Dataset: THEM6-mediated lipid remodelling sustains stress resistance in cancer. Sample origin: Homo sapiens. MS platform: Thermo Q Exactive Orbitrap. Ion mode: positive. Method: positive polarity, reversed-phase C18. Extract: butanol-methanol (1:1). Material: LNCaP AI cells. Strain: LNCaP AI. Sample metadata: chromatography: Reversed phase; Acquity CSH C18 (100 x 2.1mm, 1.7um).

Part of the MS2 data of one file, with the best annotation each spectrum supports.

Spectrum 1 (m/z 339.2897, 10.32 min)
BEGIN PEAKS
57.0703 <6> C4H9+
69.0701 <17> C5H9+
71.0857 <3> C5H11+
81.0701 <18> C6H9+
83.0857 <21> C6H11+
91.9898 <4>
95.0858 <19> C7H11+
97.1014 <21> C7H13+
109.1013 <17> C8H13+
111.1165 <7> C8H15+
121.1015 <9> C9H13+
123.1173 <4> C9H15+
139.8886 <4>
229.7599 <4>
231.7330 <4>
258.7797 <5>
282.2789 <5>
304.3086 <8>
322.3183 <16>
339.2897 <100> C21H39O3+ precursor
END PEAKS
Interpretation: The ion is C21H39O3+. Possibly formed in the source. Confidence 1.00.

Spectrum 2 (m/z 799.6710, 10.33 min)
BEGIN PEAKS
86.0962 <2>
184.0735 <100> C5H15NO4P+
185.0765 <3>
658.5854 <15>
END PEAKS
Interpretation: Lipid SM 41:2;O2 (C46H91N2O6P, [M+H]+); chains and positions are not fixed. Confidence 0.99.

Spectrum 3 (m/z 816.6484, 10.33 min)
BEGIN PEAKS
86.0964 <2>
184.0735 <100> C5H15NO4P+
185.0771 <13>
186.0779 <10>
816.6433 <2> C46H91NO8P+ precursor
END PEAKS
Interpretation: C46H91NO8P+; most likely C46H90NO8P as [M+H]+. No structure assigned. Class: Glycerophospholipids. Confidence 1.00.

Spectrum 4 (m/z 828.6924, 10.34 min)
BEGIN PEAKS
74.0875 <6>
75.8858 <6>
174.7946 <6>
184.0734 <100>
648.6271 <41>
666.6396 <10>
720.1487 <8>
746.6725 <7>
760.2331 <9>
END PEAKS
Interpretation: Not annotated.

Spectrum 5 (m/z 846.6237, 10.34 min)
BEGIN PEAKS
71.0856 <3>
153.8520 <3>
184.0738 <19>
363.7707 <4>
661.6139 <100> C43H81O4+
662.6179 <6>
END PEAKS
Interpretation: [M+H]+ of PS 40:1, C46H88NO10P (rule-based lipid annotation).

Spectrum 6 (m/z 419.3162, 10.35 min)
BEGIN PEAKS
57.0703 <38> C4H9+
71.0858 <84> C5H11+
73.0967 <3>
85.1013 <62> C6H13+
107.0494 <21> C7H7O+
127.0459 <3>
127.1479 <6> C9H19+
149.0235 <100> C8H5O3+
149.0586 <4>
167.0349 <5> C8H7O4+
207.0996 <7>
240.0589 <3>
283.1534 <4>
END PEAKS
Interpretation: Level 4: C26H43O4+.

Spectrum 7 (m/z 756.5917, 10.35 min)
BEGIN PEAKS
69.0701 <4>
81.0701 <8> C6H9+
95.0859 <17> C7H11+
97.1014 <7> C7H13+
100.0318 <3>
109.1015 <5> C8H13+
121.1016 <5> C9H13+
174.1898 <5>
279.2693 <4> C19H35O+
294.3157 <5> C20H40N+
339.2906 <17> C21H39O3+
364.2613 <20> C18H39NO4P+
365.3060 <95> C23H41O3+
367.3216 <33> C23H43O3+
390.2769 <6> C20H41NO4P+
392.2917 <21> C20H43NO4P+
393.3367 <100> C25H45O3+
413.7551 <4>
479.5150 <4>
502.1111 <5>
615.5718 <9> C41H75O3+
649.1691 <4>
END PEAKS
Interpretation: Lipid PE O-38:3 (C43H82NO7P, [M+H]+); chains and positions are not fixed. Confidence 0.95.

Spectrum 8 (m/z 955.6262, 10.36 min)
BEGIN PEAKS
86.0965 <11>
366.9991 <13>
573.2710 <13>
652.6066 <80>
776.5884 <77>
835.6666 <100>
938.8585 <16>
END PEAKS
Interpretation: Unknown.

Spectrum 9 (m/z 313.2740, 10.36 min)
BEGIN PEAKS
57.0338 <3> C3H5O+
57.0703 <15> C4H9+
69.0701 <2> C5H9+
71.0858 <18> C5H11+
81.0699 <2> C6H9+
81.0898 <2>
83.0856 <4> C6H11+
85.1014 <10> C6H13+
95.0858 <11> C7H11+
97.1009 <3> C7H13+
106.1139 <2>
109.1016 <3> C8H13+
209.2360 <2>
213.0486 <2>
227.7599 <2>
239.2378 <4> C16H31O+ (loss of C3H6O2)
257.2473 <4> C16H33O2+ (loss of C3H4O)
313.2740 <100> C19H37O3+ precursor
END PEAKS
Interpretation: The ion is C19H37O3+. Class: Glycerolipids. Possibly formed in the source. Confidence 1.00.

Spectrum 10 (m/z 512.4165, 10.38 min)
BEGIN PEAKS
77.9133 <9>
89.0598 <97> C4H9O2+
133.0862 <98> C6H13O3+
177.1126 <49> C8H17O4+
221.1390 <12> C10H21O5+
231.0540 <11>
256.2640 <37> C16H34NO+
283.2641 <18>
327.2020 <100> C14H31O8+
332.2288 <10>
336.0168 <10>
END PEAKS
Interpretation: The ion is C26H58NO8+. Class: Organooxygen compounds. Confidence 0.99.

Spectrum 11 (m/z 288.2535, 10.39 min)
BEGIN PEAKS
70.0653 <2> C4H8N+
88.0759 <49> C4H10NO+
101.8910 <2>
106.0865 <100> C4H12NO2+
175.1344 <2>
227.2001 <19> C14H27O2+ (loss of C2H7NO)
258.2202 <2>
270.2428 <3> C16H32NO2+ (loss of H2O)
288.2534 <25> C16H34NO3+ precursor
END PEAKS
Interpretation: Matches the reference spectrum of Lauryl diethanolamide. Formula C16H33NO3, ion [M+H]+, structure CCCCCCCCCCCC(=O)N(CCO)CCO. Chain isomers are possible. Class: Lipids and lipid-like molecules > Fatty Acyls.

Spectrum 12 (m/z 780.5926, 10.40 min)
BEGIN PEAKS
67.0546 <3>
70.9789 <3>
81.0701 <4> C6H9+
95.0857 <6> C7H11+
105.0701 <4>
118.1227 <4>
121.1013 <6> C9H13+
135.1164 <3>
178.1737 <3>
294.3159 <10> C20H40N+
318.8687 <3>
319.8369 <3>
389.3048 <100> C25H41O3+
390.3168 <4>
392.2933 <27> C20H43NO4P+
END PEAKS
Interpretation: The ion is C45H83NO7P+. Class: Glycerophospholipids. Confidence 1.00.
